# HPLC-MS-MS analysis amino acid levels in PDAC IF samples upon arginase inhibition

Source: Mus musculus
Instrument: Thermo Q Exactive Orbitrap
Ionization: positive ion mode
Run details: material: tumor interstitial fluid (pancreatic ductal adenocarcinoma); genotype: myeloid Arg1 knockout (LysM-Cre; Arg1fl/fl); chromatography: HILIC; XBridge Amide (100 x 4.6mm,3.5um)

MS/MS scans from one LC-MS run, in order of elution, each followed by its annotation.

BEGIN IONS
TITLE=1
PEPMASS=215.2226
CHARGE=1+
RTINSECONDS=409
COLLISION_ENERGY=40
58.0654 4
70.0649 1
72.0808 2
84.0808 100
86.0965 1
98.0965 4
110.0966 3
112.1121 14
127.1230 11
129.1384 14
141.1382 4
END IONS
Ion C11H27N4+, likely [M+H]+ of C11H26N4; structure open.
Ranked candidates for C11H26N4 [M+H]+: C=NCCCNCCCCNCCCN: 0.23; 1,4,8,12-tetrazacyclopentadecane, C1CNCCCNCCNCCCNC1: 0.06; 1,4,7,11-tetrazacyclopentadecane, C1CCNCCNCCNCCCNC1: 0.04; something else: 0.67
Annotated peaks: 58.0654 C3H8N+; 84.0808 C5H10N+; 98.0965 C6H12N+; 112.1121 C7H14N+; 127.1230 C7H15N2+ loss of C4H12N2; 129.1384 C7H17N2+ loss of C4H10N2; 141.1382 C8H17N2+ loss of C3H10N2

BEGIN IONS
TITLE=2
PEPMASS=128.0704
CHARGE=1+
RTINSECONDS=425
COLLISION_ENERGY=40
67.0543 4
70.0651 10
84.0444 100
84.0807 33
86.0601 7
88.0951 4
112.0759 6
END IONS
The ion is C6H10NO2+.
Annotated peaks: 67.0543 C5H7+ loss of CH3NO2; 70.0651 C4H8N+ loss of C2H2O2; 84.0444 C4H6NO+ loss of C2H4O; 84.0807 C5H10N+ loss of CO2; 86.0601 C4H8NO+ loss of C2H2O

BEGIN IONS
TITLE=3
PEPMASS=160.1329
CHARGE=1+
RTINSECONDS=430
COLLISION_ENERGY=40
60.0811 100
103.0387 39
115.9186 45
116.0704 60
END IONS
The ion is C8H18NO2+.
Annotated peaks: 60.0811 C3H10N+; 116.0704 C5H10NO2+ loss of C3H8

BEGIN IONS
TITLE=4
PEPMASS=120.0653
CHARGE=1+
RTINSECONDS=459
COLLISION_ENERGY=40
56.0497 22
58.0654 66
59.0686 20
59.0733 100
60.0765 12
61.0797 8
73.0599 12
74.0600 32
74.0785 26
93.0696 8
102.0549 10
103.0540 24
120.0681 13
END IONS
Ion C4H10NO3+, likely [M+H]+ of C4H9NO3; structure open.
Ranked candidates for C4H9NO3 [M+H]+: threonine, CC(O)C(N)C(=O)O: 0.38; N-Methylserine, CNC(CO)C(=O)O: 0.04; something else: 0.58
Annotated peaks: 56.0497 C3H6N+ loss of CH2O2 + H2O; 58.0654 C3H8N+ loss of CH2O3; 74.0600 C3H8NO+ loss of CH2O2; 102.0549 C4H8NO2+ loss of H2O

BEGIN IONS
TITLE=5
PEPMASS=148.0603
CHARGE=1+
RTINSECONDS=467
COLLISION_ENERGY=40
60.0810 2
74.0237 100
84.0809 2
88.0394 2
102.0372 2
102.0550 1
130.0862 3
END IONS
Ion C5H10NO4+, likely [M+H]+ of C5H9NO4; structure open.
Ranked candidates for C5H9NO4 [M+H]+: threo-beta-Methylaspartic acid, CC(C(=O)O)C(N)C(=O)O: 0.49; 5-Hydroxy-4-oxo-norvaline, NC(CC(=O)CO)C(=O)O: 0.22; 2-amino-4-hydroxy-3-oxopentanoic acid, CC(O)C(=O)C(N)C(=O)O: 0.11; COC(=O)CC(N)C(=O)O: 0.10; something else: 0.08
Annotated peaks: 74.0237 C2H4NO2+ loss of C3H6O2

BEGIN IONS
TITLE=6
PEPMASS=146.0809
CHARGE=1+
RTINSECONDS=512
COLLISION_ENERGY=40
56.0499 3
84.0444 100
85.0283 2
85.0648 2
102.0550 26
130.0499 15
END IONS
The ion is C6H12NO3+.
Annotated peaks: 84.0444 C4H6NO+ loss of C2H6O2; 102.0550 C4H8NO2+ loss of C2H4O; 130.0499 C5H8NO3+ loss of CH4

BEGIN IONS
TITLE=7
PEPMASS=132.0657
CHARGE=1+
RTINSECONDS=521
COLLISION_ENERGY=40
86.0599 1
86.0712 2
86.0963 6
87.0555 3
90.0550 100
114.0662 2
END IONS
Ion C5H10NO3+, likely [M+H]+ of C5H9NO3; structure open.
Ranked candidates for C5H9NO3 [M+H]+: N-acetylalanine, CC(=O)NC(C)C(=O)O: 0.28; something else: 0.72
Annotated peaks: 90.0550 C3H8NO2+ loss of C2H2O

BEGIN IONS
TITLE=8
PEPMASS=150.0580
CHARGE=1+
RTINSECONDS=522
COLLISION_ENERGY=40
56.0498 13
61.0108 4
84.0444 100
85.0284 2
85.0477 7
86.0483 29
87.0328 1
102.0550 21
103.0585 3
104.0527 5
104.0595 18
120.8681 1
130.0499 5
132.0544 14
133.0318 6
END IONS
The ion is C5H12NO2S+.
Annotated peaks: 56.0498 C3H6N+ loss of C2H6O2S; 61.0108 C2H5S+ loss of C3H7NO2; 84.0444 C4H6NO+ loss of CH6OS; 102.0550 C4H8NO2+ loss of CH4S; 104.0527 C4H10NS+ loss of CH2O2; 133.0318 C5H9O2S+ loss of NH3
